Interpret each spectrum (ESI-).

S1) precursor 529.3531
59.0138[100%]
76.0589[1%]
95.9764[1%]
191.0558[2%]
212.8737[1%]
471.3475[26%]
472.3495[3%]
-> The ion is C32H49O6-. Collision energy 27.5.
Peak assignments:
  471.3475 C30H47O4-
  59.0138 C2H3O2-

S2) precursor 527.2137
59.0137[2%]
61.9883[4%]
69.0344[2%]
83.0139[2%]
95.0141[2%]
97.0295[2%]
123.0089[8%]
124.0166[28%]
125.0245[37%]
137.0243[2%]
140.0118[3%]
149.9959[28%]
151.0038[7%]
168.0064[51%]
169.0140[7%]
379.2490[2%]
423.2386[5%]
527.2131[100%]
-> C25H35O12-; most likely C25H36O12 as [M-H]-. No structure assigned. Collision energy 27.5.
Peak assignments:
  527.2131 C25H35O12- (precursor)
  169.0140 C7H5O5-
  168.0064 C7H4O5-•
  137.0243 C7H5O3-
  125.0245 C6H5O3-
  124.0166 C6H4O3-•
  59.0137 C2H3O2-

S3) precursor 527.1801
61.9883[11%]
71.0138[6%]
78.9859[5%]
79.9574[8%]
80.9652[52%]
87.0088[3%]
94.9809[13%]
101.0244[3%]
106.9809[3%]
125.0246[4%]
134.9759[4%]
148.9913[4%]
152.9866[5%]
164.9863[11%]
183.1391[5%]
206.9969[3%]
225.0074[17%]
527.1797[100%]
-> The ion is C21H35O13S-. Collision energy 27.5.
Peak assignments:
  527.1797 C21H35O13S- (precursor)
  225.0074 C6H9O7S-
  206.9969 C6H7O6S-
  183.1391 C11H19O2-
  164.9863 C4H5O5S-
  152.9866 C3H5O5S-
  148.9913 C4H5O4S-
  134.9759 C3H3O4S-
  125.0246 C6H5O3-
  106.9809 C2H3O3S-
  101.0244 C4H5O3-
  94.9809 CH3O3S-
  87.0088 C3H3O3-
  80.9652 HO3S-
  78.9859 CH3O2S-
  71.0138 C3H3O2-

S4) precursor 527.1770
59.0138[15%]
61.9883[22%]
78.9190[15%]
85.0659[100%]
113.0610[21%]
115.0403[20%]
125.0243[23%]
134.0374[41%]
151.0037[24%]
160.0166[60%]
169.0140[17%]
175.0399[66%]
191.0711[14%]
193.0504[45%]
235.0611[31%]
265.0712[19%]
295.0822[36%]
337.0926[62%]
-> The ion is C24H31O13-. Collision energy 27.5.
Peak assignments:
  337.0926 C16H17O8-
  295.0822 C14H15O7-
  235.0611 C12H11O5-
  193.0504 C10H9O4-
  191.0711 C11H11O3-
  175.0399 C10H7O3-
  169.0140 C7H5O5-
  134.0374 C8H6O2-•
  125.0243 C6H5O3-
  115.0403 C5H7O3-
  113.0610 C6H9O2-
  85.0659 C5H9O-
  59.0138 C2H3O2-

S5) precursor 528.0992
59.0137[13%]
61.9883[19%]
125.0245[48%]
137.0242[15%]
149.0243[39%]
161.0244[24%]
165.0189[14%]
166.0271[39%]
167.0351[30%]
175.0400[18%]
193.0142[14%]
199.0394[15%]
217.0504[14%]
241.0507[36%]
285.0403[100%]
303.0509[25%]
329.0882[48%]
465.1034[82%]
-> The ion is best explained as C21H22NO15-. Collision energy 27.5.
Peak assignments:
  329.0882 C14H17O9-
  303.0509 C15H11O7-
  285.0403 C15H9O6-
  241.0507 C14H9O4-
  217.0504 C12H9O4-
  193.0142 C9H5O5-
  175.0400 C10H7O3-
  167.0351 C8H7O4-
  166.0271 C8H6O4-•
  165.0189 C8H5O4-
  161.0244 C9H5O3-
  149.0243 C8H5O3-
  137.0242 C7H5O3-
  125.0245 C6H5O3-
  59.0137 C2H3O2-

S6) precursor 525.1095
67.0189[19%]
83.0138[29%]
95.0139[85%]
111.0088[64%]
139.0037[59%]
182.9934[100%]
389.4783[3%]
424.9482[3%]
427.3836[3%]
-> Level 4: C19H25O17-. Collision energy 27.5.
Peak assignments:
  111.0088 C5H3O3-
  95.0139 C5H3O2-
  83.0138 C4H3O2-
  67.0189 C4H3O-

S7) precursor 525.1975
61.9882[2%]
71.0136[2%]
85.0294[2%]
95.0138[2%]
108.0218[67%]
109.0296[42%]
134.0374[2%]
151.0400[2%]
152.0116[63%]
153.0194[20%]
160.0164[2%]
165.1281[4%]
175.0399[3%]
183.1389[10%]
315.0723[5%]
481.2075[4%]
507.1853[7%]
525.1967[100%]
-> C25H33O12-; most likely C25H34O12 as [M-H]-. No structure assigned. Collision energy 27.5.
Peak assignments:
  525.1967 C25H33O12- (precursor)
  481.2075 C24H33O10-
  315.0723 C13H15O9-
  183.1389 C11H19O2-
  175.0399 C10H7O3-
  165.1281 C11H17O-
  153.0194 C7H5O4-
  152.0116 C7H4O4-•
  109.0296 C6H5O2-
  108.0218 C6H4O2-•

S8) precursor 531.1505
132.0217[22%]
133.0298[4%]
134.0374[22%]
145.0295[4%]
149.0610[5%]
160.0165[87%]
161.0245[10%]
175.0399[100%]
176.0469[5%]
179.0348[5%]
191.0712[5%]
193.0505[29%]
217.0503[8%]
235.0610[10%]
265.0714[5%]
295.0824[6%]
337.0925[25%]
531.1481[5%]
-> The ion is C26H27O12-. Class: Cinnamic acids and derivatives. Collision energy 27.5.
Peak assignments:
  531.1481 C26H27O12- (precursor)
  337.0925 C16H17O8-
  295.0824 C14H15O7-
  265.0714 C13H13O6-
  235.0610 C12H11O5-
  217.0503 C12H9O4-
  193.0505 C10H9O4-
  191.0712 C11H11O3-
  179.0348 C9H7O4-
  175.0399 C10H7O3-
  161.0245 C9H5O3-
  149.0610 C9H9O2-
  145.0295 C9H5O2-
  134.0374 C8H6O2-•
  133.0298 C8H5O2-

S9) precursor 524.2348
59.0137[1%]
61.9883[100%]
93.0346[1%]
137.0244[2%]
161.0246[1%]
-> The ion is best explained as C22H38NO13-. Collision energy 27.5.

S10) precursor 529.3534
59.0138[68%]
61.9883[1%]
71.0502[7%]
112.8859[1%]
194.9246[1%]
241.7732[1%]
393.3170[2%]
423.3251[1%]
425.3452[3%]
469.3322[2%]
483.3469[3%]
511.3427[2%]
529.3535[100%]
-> The ion is C32H49O6-. Collision energy 27.5.
Peak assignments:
  529.3535 C32H49O6- (precursor)
  71.0502 C4H7O-
  59.0138 C2H3O2-

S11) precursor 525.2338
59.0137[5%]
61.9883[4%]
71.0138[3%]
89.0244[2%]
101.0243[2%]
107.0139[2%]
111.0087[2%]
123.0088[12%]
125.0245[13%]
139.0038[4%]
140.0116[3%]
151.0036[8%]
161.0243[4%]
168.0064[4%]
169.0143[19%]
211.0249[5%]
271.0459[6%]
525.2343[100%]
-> The ion is C26H37O11-. Collision energy 27.5.
Peak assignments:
  525.2343 C26H37O11- (precursor)
  271.0459 C11H11O8-
  211.0249 C9H7O6-
  169.0143 C7H5O5-
  168.0064 C7H4O5-•
  161.0243 C9H5O3-
  140.0116 C6H4O4-•
  125.0245 C6H5O3-
  111.0087 C5H3O3-
  101.0243 C4H5O3-
  89.0244 C3H5O3-
  71.0138 C3H3O2-
  59.0137 C2H3O2-

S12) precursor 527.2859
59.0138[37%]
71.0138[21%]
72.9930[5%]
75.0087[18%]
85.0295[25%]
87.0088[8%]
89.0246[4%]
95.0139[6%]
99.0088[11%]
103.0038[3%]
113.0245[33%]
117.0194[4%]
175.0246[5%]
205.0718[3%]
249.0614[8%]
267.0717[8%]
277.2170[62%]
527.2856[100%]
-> C27H43O10-; most likely C27H44O10 as [M-H]-. No structure assigned. Collision energy 27.5.
Peak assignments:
  527.2856 C27H43O10- (precursor)
  277.2170 C18H29O2-
  267.0717 C9H15O9-
  249.0614 C9H13O8-
  205.0718 C8H13O6-
  175.0246 C6H7O6-
  117.0194 C4H5O4-
  113.0245 C5H5O3-
  103.0038 C3H3O4-
  99.0088 C4H3O3-
  95.0139 C5H3O2-
  89.0246 C3H5O3-
  87.0088 C3H3O3-
  85.0295 C4H5O2-
  75.0087 C2H3O3-
  72.9930 C2HO3-
  71.0138 C3H3O2-
  59.0138 C2H3O2-
Candidates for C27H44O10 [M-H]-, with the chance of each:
  CCC=CCC=CCC=CCCCCCCCC(=O)OCC(O)COC1OC(C(=O)O)C(O)C(O)C1O (in silico): 15%
  CCC=CCC=CCC=CCCCCCCCC(=O)OCC(CO)OC1OC(C(=O)O)C(O)C(O)C1O (in silico): 3%
  not listed: 82%

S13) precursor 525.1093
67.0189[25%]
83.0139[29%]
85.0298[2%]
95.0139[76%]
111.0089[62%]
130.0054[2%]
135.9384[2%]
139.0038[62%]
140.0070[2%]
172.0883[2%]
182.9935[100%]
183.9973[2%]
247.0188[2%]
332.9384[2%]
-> Precursor ion composition C19H25O17-; no structure assigned. Collision energy 27.5.
Peak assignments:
  111.0089 C5H3O3-
  95.0139 C5H3O2-
  83.0139 C4H3O2-
  67.0189 C4H3O-

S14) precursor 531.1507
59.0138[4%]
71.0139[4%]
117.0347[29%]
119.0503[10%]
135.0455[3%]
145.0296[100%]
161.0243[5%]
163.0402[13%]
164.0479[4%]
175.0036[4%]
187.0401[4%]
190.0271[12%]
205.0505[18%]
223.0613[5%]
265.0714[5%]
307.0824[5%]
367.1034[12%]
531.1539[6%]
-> C26H27O12-; most likely C26H28O12 as [M-H]-. No structure assigned. Collision energy 27.5.
Peak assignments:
  531.1539 C26H27O12- (precursor)
  367.1034 C17H19O9-
  307.0824 C15H15O7-
  265.0714 C13H13O6-
  223.0613 C11H11O5-
  205.0505 C11H9O4-
  190.0271 C10H6O4-•
  163.0402 C9H7O3-
  161.0243 C9H5O3-
  145.0296 C9H5O2-
  119.0503 C8H7O-
  117.0347 C8H5O-
Candidates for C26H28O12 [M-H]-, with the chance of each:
  COc1cc(C=CC(=O)OC2OC(CO)C(O)C(O)C2OC(=O)C=Cc2ccc(O)cc2)cc(OC)c1O (in silico): 6%
  COc1cc(C=CC(=O)OCC2OC(OC(=O)C=Cc3ccc(O)cc3)C(O)C(O)C2O)cc(OC)c1O (in silico): 5%
  COc1cc(C=CC(=O)OC2C(OC(=O)C=Cc3ccc(O)cc3)OC(CO)C(O)C2O)cc(OC)c1O (in silico): 4%
  not listed: 85%

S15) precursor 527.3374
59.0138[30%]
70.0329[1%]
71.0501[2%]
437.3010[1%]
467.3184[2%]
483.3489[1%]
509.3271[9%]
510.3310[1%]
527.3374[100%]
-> The ion is C32H47O6-. Class: Prenol lipids. Collision energy 27.5.
Peak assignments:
  527.3374 C32H47O6- (precursor)
  509.3271 C32H45O5-
  467.3184 C30H43O4-
  71.0501 C4H7O-
  59.0138 C2H3O2-

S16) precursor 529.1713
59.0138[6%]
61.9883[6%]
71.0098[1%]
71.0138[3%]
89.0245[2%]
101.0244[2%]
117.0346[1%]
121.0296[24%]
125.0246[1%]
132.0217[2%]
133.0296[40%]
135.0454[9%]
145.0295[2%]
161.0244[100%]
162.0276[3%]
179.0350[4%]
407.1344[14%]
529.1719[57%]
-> C27H29O11-; most likely C27H30O11 as [M-H]-. No structure assigned. Class: Organooxygen compounds. Collision energy 27.5.
Peak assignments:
  529.1719 C27H29O11- (precursor)
  407.1344 C20H23O9-
  179.0350 C9H7O4-
  161.0244 C9H5O3-
  135.0454 C8H7O2-
  133.0296 C8H5O2-
  121.0296 C7H5O2-
  59.0138 C2H3O2-

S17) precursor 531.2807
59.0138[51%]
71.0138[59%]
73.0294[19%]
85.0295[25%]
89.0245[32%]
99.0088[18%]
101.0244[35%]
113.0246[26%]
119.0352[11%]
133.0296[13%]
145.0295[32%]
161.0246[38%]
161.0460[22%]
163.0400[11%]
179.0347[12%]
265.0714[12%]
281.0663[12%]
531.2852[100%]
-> The ion is C26H43O11-. Class: Prenol lipids. Collision energy 27.5.
Peak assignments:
  531.2852 C26H43O11- (precursor)
  281.0663 C13H13O7-
  265.0714 C13H13O6-
  179.0347 C9H7O4-
  163.0400 C9H7O3-
  161.0460 C6H9O5-
  161.0246 C9H5O3-
  145.0295 C9H5O2-
  133.0296 C8H5O2-
  119.0352 C4H7O4-
  113.0246 C5H5O3-
  101.0244 C4H5O3-
  99.0088 C4H3O3-
  89.0245 C3H5O3-
  85.0295 C4H5O2-
  73.0294 C3H5O2-
  71.0138 C3H3O2-
  59.0138 C2H3O2-

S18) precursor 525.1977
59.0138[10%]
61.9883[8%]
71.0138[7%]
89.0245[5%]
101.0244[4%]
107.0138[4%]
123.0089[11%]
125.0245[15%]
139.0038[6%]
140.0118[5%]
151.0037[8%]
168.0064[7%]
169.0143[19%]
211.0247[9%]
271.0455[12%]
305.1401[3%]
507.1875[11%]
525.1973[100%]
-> The ion is C25H33O12-. Collision energy 27.5.
Peak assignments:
  525.1973 C25H33O12- (precursor)
  507.1875 C25H31O11-
  305.1401 C17H21O5-
  271.0455 C11H11O8-
  211.0247 C9H7O6-
  169.0143 C7H5O5-
  168.0064 C7H4O5-•
  140.0118 C6H4O4-•
  125.0245 C6H5O3-
  101.0244 C4H5O3-
  89.0245 C3H5O3-
  71.0138 C3H3O2-
  59.0138 C2H3O2-

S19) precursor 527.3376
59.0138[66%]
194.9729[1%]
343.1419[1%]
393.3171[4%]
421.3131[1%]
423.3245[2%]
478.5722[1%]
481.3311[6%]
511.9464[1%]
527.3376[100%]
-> The ion is C32H47O6-. Class: Prenol lipids. Collision energy 27.5.
Peak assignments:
  527.3376 C32H47O6- (precursor)
  393.3171 C28H41O-
  59.0138 C2H3O2-

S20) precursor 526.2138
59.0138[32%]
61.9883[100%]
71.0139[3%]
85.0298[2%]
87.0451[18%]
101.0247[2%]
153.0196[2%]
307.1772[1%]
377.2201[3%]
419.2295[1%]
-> The ion is best explained as C21H36NO14-. Collision energy 27.5.
Peak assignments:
  87.0451 C4H7O2-
  59.0138 C2H3O2-

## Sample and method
Organism listed for the study: Rosa multiflora
Acquired on: Q Exactive
Title: Reference metabolome of Rosa multiflora, several tissues, redundant spectra removed
